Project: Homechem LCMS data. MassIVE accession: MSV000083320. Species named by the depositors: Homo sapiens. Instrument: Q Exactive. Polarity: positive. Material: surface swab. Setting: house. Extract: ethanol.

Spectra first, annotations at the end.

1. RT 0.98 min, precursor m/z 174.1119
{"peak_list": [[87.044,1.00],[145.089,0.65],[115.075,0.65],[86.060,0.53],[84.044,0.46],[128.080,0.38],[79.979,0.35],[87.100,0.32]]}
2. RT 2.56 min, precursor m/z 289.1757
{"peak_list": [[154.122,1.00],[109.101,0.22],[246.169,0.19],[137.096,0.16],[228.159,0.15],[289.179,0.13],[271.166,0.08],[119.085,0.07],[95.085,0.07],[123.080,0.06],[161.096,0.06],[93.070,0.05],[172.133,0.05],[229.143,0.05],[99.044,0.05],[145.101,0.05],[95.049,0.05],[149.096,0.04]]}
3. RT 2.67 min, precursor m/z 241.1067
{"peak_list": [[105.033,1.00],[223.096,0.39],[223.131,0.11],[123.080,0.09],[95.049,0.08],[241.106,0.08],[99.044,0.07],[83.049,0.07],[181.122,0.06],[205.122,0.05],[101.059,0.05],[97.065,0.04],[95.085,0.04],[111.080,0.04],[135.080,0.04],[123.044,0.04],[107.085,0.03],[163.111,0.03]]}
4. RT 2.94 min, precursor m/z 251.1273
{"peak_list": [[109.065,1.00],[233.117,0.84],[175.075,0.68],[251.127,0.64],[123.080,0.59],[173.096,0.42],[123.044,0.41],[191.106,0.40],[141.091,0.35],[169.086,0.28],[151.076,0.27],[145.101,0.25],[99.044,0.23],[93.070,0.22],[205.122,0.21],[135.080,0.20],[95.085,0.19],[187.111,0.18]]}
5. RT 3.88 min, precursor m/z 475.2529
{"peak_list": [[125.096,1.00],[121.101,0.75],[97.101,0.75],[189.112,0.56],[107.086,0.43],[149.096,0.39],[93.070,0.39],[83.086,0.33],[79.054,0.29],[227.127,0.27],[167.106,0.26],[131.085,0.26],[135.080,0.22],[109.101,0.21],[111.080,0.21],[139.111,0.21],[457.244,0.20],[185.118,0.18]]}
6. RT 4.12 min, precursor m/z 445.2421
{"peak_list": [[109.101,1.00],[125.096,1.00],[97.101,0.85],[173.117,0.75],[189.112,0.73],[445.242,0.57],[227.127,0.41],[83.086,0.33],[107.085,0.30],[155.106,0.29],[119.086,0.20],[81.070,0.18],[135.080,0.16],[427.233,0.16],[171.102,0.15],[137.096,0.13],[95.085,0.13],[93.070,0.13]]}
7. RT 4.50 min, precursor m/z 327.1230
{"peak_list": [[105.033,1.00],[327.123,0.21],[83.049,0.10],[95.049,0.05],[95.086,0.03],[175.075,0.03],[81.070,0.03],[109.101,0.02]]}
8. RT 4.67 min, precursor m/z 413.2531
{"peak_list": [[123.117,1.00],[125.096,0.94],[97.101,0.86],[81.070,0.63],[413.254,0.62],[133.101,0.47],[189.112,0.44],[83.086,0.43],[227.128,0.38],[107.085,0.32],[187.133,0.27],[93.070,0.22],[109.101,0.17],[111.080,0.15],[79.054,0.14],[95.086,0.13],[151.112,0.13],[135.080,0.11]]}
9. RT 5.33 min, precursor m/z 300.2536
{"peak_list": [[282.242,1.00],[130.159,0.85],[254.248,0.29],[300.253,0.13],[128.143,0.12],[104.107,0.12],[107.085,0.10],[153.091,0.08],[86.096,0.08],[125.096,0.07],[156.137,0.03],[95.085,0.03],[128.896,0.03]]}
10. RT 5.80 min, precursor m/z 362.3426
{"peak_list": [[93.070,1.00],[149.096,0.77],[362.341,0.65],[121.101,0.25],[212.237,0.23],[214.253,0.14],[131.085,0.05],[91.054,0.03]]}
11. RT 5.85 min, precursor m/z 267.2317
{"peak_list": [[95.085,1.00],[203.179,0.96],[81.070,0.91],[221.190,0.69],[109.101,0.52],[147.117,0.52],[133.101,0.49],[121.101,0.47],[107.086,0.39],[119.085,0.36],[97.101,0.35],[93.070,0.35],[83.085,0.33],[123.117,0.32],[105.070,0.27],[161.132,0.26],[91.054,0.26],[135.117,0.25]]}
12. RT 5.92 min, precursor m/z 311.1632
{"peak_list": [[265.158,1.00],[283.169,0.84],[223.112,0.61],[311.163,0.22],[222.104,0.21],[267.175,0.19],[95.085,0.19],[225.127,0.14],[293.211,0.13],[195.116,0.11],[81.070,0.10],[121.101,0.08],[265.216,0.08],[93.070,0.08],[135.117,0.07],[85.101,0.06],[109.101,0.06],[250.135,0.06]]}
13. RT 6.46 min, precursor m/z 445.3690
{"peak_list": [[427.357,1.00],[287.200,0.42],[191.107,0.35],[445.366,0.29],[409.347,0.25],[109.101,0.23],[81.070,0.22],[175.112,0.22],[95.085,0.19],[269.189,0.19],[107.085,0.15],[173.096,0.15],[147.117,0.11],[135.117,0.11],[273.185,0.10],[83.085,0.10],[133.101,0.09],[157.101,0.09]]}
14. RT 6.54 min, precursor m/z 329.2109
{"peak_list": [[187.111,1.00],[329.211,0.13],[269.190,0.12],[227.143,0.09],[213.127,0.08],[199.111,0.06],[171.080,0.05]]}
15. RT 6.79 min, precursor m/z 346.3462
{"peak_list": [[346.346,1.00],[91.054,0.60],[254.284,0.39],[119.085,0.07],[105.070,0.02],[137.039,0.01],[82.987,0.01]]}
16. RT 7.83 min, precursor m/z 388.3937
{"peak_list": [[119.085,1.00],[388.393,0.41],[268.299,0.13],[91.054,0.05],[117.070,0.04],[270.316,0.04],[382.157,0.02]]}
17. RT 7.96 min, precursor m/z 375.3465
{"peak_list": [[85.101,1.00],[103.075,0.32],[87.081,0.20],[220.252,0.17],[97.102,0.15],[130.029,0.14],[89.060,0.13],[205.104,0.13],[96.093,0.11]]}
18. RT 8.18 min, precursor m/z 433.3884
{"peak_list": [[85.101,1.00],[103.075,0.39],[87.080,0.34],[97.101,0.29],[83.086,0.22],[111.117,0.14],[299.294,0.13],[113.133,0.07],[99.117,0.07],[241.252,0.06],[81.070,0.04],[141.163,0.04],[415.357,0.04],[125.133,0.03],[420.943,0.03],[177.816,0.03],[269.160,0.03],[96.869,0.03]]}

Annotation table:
1 (174.1119): C8H16NO3+; most likely C8H15NO3 as [M+H]+. No structure assigned. Confidence 0.92.
Peak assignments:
m/z 115.075 C6H11O2+ (loss of C2H5NO)
m/z 87.044 C4H7O2+ (loss of C4H9NO)
m/z 86.060 C4H8NO+ (loss of C4H8O2)
m/z 84.044 C4H6NO+ (loss of C4H10O2)
2 (289.1757): C13H25N2O5+; most likely C13H24N2O5 as [M+H]+. No structure assigned. Confidence 0.76.
Peak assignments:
m/z 289.179 C13H25N2O5+ (precursor)
m/z 271.166 C13H23N2O4+ (loss of H2O)
m/z 246.169 C12H24NO4+ (loss of HNCO)
m/z 229.143 C12H21O4+ (loss of CH4N2O)
m/z 228.159 C12H22NO3+ (loss of CH3NO2)
m/z 172.133 C9H18NO2+
m/z 161.096 C11H13O+
m/z 154.122 C9H16NO+
m/z 149.096 C10H13O+
m/z 145.101 C11H13+
m/z 137.096 C9H13O+
m/z 123.080 C8H11O+
m/z 119.085 C9H11+
m/z 109.101 C8H13+
m/z 99.044 C5H7O2+
m/z 95.085 C7H11+
m/z 95.049 C6H7O+
m/z 93.070 C7H9+
3 (241.1067): C12H17O5+; most likely C12H16O5 as [M+H]+. No structure assigned. Class: Benzene and substituted derivatives. Confidence 1.00.
Possible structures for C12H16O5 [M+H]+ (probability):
[3-hydroxy-2,2-bis(hydroxymethyl)propyl] benzoate, O=C(OCC(CO)(CO)CO)c1ccccc1 0.49
not listed 0.51
Peak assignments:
m/z 241.106 C12H17O5+ (precursor)
m/z 223.096 C12H15O4+ (loss of H2O)
m/z 123.080 C8H11O+
m/z 111.080 C7H11O+
m/z 105.033 C7H5O+
m/z 101.059 C5H9O2+
m/z 99.044 C5H7O2+
m/z 97.065 C6H9O+
m/z 95.085 C7H11+
m/z 95.049 C6H7O+
m/z 83.049 C5H7O+
4 (251.1273): The ion is C14H19O4+.
Peak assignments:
m/z 251.127 C14H19O4+ (precursor)
m/z 233.117 C14H17O3+ (loss of H2O)
m/z 205.122 C13H17O2+ (loss of CH2O2)
m/z 191.106 C12H15O2+ (loss of C2H4O2)
m/z 187.111 C13H15O+ (loss of CH2O2 + H2O)
m/z 175.075 C11H11O2+ (loss of C3H8O2)
m/z 173.096 C12H13O+ (loss of C2H6O3)
m/z 169.086 C9H13O3+ (loss of C5H6O)
m/z 151.076 C9H11O2+
m/z 145.101 C11H13+
m/z 141.091 C8H13O2+
m/z 123.080 C8H11O+
m/z 123.044 C7H7O2+
m/z 109.065 C7H9O+
m/z 99.044 C5H7O2+
m/z 95.085 C7H11+
m/z 93.070 C7H9+
5 (475.2529): Tentative composition C23H39O10+. This ion alone may not settle the call.
Peak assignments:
m/z 457.244 C23H37O9+ (loss of H2O)
m/z 227.127 C12H19O4+
m/z 189.112 C9H17O4+
m/z 185.118 C10H17O3+
m/z 167.106 C10H15O2+
m/z 149.096 C10H13O+
m/z 139.111 C9H15O+
m/z 131.085 C10H11+
m/z 121.101 C9H13+
m/z 111.080 C7H11O+
m/z 109.101 C8H13+
m/z 107.086 C8H11+
m/z 97.101 C7H13+
m/z 93.070 C7H9+
m/z 83.086 C6H11+
m/z 79.054 C6H7+
6 (445.2421): C22H37O9+; most likely C22H36O9 as [M+H]+. No structure assigned.
Peak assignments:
m/z 445.242 C22H37O9+ (precursor)
m/z 427.233 C22H35O8+ (loss of H2O)
m/z 227.127 C12H19O4+
m/z 189.112 C9H17O4+
m/z 173.117 C9H17O3+
m/z 171.102 C9H15O3+
m/z 155.106 C9H15O2+
m/z 137.096 C9H13O+
m/z 119.086 C9H11+
m/z 109.101 C8H13+
m/z 107.085 C8H11+
m/z 97.101 C7H13+
m/z 95.085 C7H11+
m/z 93.070 C7H9+
m/z 83.086 C6H11+
m/z 81.070 C6H9+
7 (327.1230): The ion is C19H19O5+. Class: Benzene and substituted derivatives. Confidence 1.00.
Possible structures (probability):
O=C(OCC(CO)(CO)COC(=O)c1ccccc1)c1ccccc1 as [M+H-H2O]+ 0.30
[3-(benzoyloxymethyl)oxetan-3-yl]methyl benzoate, O=C(OCC1(COC(=O)c2ccccc2)COC1)c1ccccc1 as [M+H]+ 0.08
O=C(OCC12COC(c3ccccc3)(OC1)OC2)c1ccccc1 as [M+H]+ 0.03
not listed 0.59
Peak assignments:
m/z 327.123 C19H19O5+ (precursor)
m/z 105.033 C7H5O+
m/z 95.049 C6H7O+
m/z 83.049 C5H7O+
8 (413.2531): Tentative composition C22H37O7+.
Peak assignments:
m/z 413.254 C22H37O7+ (precursor)
m/z 227.128 C12H19O4+
m/z 189.112 C9H17O4+
m/z 187.133 C10H19O3+
m/z 151.112 C10H15O+
m/z 133.101 C10H13+
m/z 123.117 C9H15+
m/z 111.080 C7H11O+
m/z 109.101 C8H13+
m/z 107.085 C8H11+
m/z 97.101 C7H13+
m/z 95.086 C7H11+
m/z 93.070 C7H9+
m/z 83.086 C6H11+
m/z 81.070 C6H9+
m/z 79.054 C6H7+
9 (300.2536): C17H34NO3+; most likely C17H33NO3 as [M+H]+. No structure assigned. Class: Fatty Acyls. Confidence 0.97.
Possible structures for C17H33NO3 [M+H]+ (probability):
9-(octylamino)-9-oxononanoic acid, CCCCCCCCNC(=O)CCCCCCCC(=O)O 0.30
CCCCN(CCCC)C(=O)CCCCCCCC(=O)O (in silico) 0.09
not listed 0.61
Peak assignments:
m/z 300.253 C17H34NO3+ (precursor)
m/z 282.242 C17H32NO2+ (loss of H2O)
m/z 254.248 C16H32NO+ (loss of CH2O2)
m/z 153.091 C9H13O2+
m/z 130.159 C8H20N+
m/z 128.143 C8H18N+
m/z 107.085 C8H11+
m/z 104.107 C5H14NO+
m/z 86.096 C5H12N+
10 (362.3426): The ion is C24H44NO+.
Peak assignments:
m/z 362.341 C24H44NO+ (precursor)
m/z 214.253 C14H32N+
m/z 212.237 C14H30N+
m/z 149.096 C10H13O+
m/z 131.085 C10H11+
m/z 121.101 C9H13+
m/z 93.070 C7H9+
11 (267.2317): The ion is C17H31O2+. Confidence 1.00.
Peak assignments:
m/z 221.190 C15H25O+ (loss of C2H6O)
m/z 203.179 C15H23+ (loss of C2H8O2)
m/z 135.117 C10H15+
m/z 133.101 C10H13+
m/z 123.117 C9H15+
m/z 121.101 C9H13+
m/z 119.085 C9H11+
m/z 109.101 C8H13+
m/z 107.086 C8H11+
m/z 105.070 C8H9+
m/z 97.101 C7H13+
m/z 95.085 C7H11+
m/z 93.070 C7H9+
m/z 91.054 C7H7+
m/z 83.085 C6H11+
m/z 81.070 C6H9+
12 (311.1632): The ion is C20H23O3+.
Peak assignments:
m/z 311.163 C20H23O3+ (precursor)
m/z 283.169 C19H23O2+ (loss of CO)
m/z 267.175 C19H23O+ (loss of CO2)
m/z 265.158 C19H21O+ (loss of CH2O2)
m/z 225.127 C16H17O+ (loss of C4H6O2)
m/z 223.112 C16H15O+ (loss of C4H8O2)
m/z 222.104 C16H14O+•
m/z 195.116 C15H15+
m/z 135.117 C10H15+
m/z 121.101 C9H13+
m/z 109.101 C8H13+
m/z 95.085 C7H11+
m/z 93.070 C7H9+
m/z 85.101 C6H13+
m/z 81.070 C6H9+
13 (445.3690): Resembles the [M+H]+ spectrum of 7-Oxocholesterol (CC(C)CCCC(C)C1CCC2C3C(=O)C=C4CC(O)CCC4(C)C3CCC12C, m/z 401.3414); the precursor differs by +C2H4O. So [M+H]+ of C29H48O3. Treat the relationship as a lead only.
Peak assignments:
m/z 445.366 C29H49O3+ (precursor)
m/z 427.357 C29H47O2+ (loss of H2O)
m/z 409.347 C29H45O+ (loss of 2 H2O)
m/z 273.185 C18H25O2+
m/z 175.112 C12H15O+
m/z 157.101 C12H13+
m/z 147.117 C11H15+
m/z 135.117 C10H15+
m/z 133.101 C10H13+
m/z 109.101 C8H13+
m/z 107.085 C8H11+
m/z 95.085 C7H11+
m/z 83.085 C6H11+
m/z 81.070 C6H9+
14 (329.2109): The ion is C21H29O3+. Class: Prenol lipids.
Peak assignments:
m/z 329.211 C21H29O3+ (precursor)
m/z 269.190 C19H25O+ (loss of C2H4O2)
m/z 227.143 C16H19O+
m/z 213.127 C15H17O+
m/z 199.111 C14H15O+
m/z 187.111 C13H15O+
m/z 171.080 C12H11O+
15 (346.3462): The ion is C24H44N+. Class: Benzene and substituted derivatives. Confidence 1.00.
Possible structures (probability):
benzyl-dimethyl-pentadecylazanium, CCCCCCCCCCCCCCC[N+](C)(C)Cc1ccccc1 as [M]+ 0.39
N-benzylheptadecan-1-amine, CCCCCCCCCCCCCCCCCNCc1ccccc1 as [M+H]+ 0.10
N-benzyl-N-methylhexadecan-1-amine, CCCCCCCCCCCCCCCCN(C)Cc1ccccc1 as [M+H]+ 0.03
not listed 0.48
Peak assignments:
m/z 346.346 C24H44N+ (precursor)
m/z 254.284 C17H36N+ (loss of C7H8)
m/z 119.085 C9H11+
m/z 105.070 C8H9+
m/z 91.054 C7H7+
16 (388.3937): The ion is C27H50N+. Class: Benzene and substituted derivatives. Confidence 1.00.
Peak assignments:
m/z 388.393 C27H50N+ (precursor)
m/z 268.299 C18H38N+
m/z 119.085 C9H11+
m/z 91.054 C7H7+
17 (375.3465): C22H47O4+; most likely C22H46O4 as [M+H]+. No structure assigned.
Possible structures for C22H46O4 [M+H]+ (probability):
2-[2-(2-hexadecoxyethoxy)ethoxy]ethanol, CCCCCCCCCCCCCCCCOCCOCCOCCO 0.08
CCCCCCCCCCCCCOCC(C)OCC(C)OCC(C)O (in silico) 0.05
not listed 0.87
Peak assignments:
m/z 103.075 C5H11O2+
m/z 97.102 C7H13+
m/z 87.081 C5H11O+
m/z 85.101 C6H13+
18 (433.3884): Tentative composition C25H53O5+. Confidence 0.54.
Peak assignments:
m/z 299.294 C19H39O2+
m/z 241.252 C16H33O+
m/z 141.163 C10H21+
m/z 113.133 C8H17+
m/z 111.117 C8H15+
m/z 103.075 C5H11O2+
m/z 99.117 C7H15+
m/z 97.101 C7H13+
m/z 87.080 C5H11O+
m/z 85.101 C6H13+
m/z 83.086 C6H11+
m/z 81.070 C6H9+
